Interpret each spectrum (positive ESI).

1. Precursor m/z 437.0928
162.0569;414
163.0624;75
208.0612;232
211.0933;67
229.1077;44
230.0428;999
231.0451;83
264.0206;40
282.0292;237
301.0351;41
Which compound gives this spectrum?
The ion is C20H18N2NaO8+. Retention time: 2.8 min.
Peaks:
  208.0612 C10H10NO4+
  230.0428 C10H9NNaO4+
  301.0351 C15H9O7+

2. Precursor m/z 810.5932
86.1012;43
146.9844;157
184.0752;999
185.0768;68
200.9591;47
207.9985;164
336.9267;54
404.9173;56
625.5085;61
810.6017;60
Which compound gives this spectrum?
[M+H]+ of PC 38:4, C46H84NO8P. Retention time: 13.2 min.
Peaks:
  146.9844 C4H4O4P+
  184.0752 C12H10NO+
  810.6017 C46H85NO8P+ precursor

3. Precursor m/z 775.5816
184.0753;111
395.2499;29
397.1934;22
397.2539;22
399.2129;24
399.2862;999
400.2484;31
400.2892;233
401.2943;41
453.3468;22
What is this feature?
The ion is C48H80NaO6+. Retention time: 7.2 min.
Peaks:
  399.2862 C24H40NaO3+

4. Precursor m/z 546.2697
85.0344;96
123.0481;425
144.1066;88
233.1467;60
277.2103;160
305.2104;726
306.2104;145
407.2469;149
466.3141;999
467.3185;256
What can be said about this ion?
Likely formula C26H43NO9S ([M+H]+, ion C26H44NO9S+). Retention time: 5.2 min.
Peaks:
  123.0481 C4H11O2S+
  305.2104 C19H29O3+
  306.2104 C15H32NO3S+
  407.2469 C20H39O6S+
  466.3141 C26H44NO6+
Ranked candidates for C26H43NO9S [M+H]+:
  0.22 C[N+](C)(C)CC(CC(=O)[O-])OC(=O)CCCCCCCCCCCCc1cc(O)cc(OS(=O)(=O)O)c1 (in silico)
  0.78 something else

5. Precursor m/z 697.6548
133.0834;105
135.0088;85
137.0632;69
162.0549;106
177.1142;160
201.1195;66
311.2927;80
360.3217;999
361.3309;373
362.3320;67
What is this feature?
The ion is C44H86N2NaO2+. Another ion of the same compound would help confirm this. Retention time: 9.7 min.
Peaks:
  311.2927 C20H39O2+
  360.3217 C22H43NNaO+

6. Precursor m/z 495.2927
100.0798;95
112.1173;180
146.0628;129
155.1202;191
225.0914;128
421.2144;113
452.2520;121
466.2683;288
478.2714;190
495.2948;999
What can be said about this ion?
Likely formula C28H38N4O4 ([M+H]+, ion C28H39N4O4+). Retention time: 3.2 min.
Peaks:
  225.0914 C15H13O2+
  421.2144 C25H29N2O4+
  452.2520 C26H34N3O4+
  466.2683 C27H36N3O4+
  478.2714 C28H36N3O4+
  495.2948 C28H39N4O4+ precursor
Ranked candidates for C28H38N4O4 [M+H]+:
  0.18 O=C1CC2NCCCNCCCCN(CCCN1)C(=O)CCc1ccc(O)c(c1)Oc1ccc2cc1 (in silico)
  0.82 something else

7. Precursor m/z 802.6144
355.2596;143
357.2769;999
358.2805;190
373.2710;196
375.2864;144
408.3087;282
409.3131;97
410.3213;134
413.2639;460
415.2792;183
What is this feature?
The ion is C48H84NO8+. Another ion of the same compound would help confirm this. Retention time: 6.3 min.
Peaks:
  357.2769 C24H37O2+
  410.3213 C28H42O2+•

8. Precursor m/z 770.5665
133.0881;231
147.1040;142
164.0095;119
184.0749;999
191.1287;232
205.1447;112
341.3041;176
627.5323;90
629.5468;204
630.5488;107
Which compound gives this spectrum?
The ion is C43H81NO8P+. Retention time: 9.4 min.
Peaks:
  147.1040 C10H13N+•
  191.1287 C9H19O4+
  205.1447 C10H21O4+
  341.3041 C21H41O3+
  630.5488 C40H72NO4+

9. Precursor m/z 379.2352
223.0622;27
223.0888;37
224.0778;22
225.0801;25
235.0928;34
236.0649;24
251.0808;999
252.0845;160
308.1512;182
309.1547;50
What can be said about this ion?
Likely formula C24H30N2O2 ([M+H]+, ion C24H31N2O2+). Retention time: 9.3 min.
Peaks:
  251.0808 C15H11N2O2+
  308.1512 C19H20N2O2+•
Ranked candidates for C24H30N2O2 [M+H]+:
  0.51 1,4-bis(pentylamino)anthracene-9,10-dione, CCCCCNc1ccc(NCCCCC)c2c1C(=O)c1ccccc1C2=O
  0.10 1,4-bis(3-methylbutylamino)anthracene-9,10-dione, CC(C)CCNc1ccc(NCCC(C)C)c2c1C(=O)c1ccccc1C2=O
  0.39 something else

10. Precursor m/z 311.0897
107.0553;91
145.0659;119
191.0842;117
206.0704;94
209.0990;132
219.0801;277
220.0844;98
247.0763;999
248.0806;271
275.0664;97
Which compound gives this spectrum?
The ion is C18H15O5+. Retention time: 3.9 min.
Peaks:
  145.0659 C10H9O+
  219.0801 C16H11O+
  247.0763 C17H11O2+

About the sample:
Sample origin: Mus musculus
MS platform: maXis 4G
Run details: extract: methanol-water (7:3); treatment: taurocholic acid gavage; material: feces
Data set: Bile acids gavage experiment
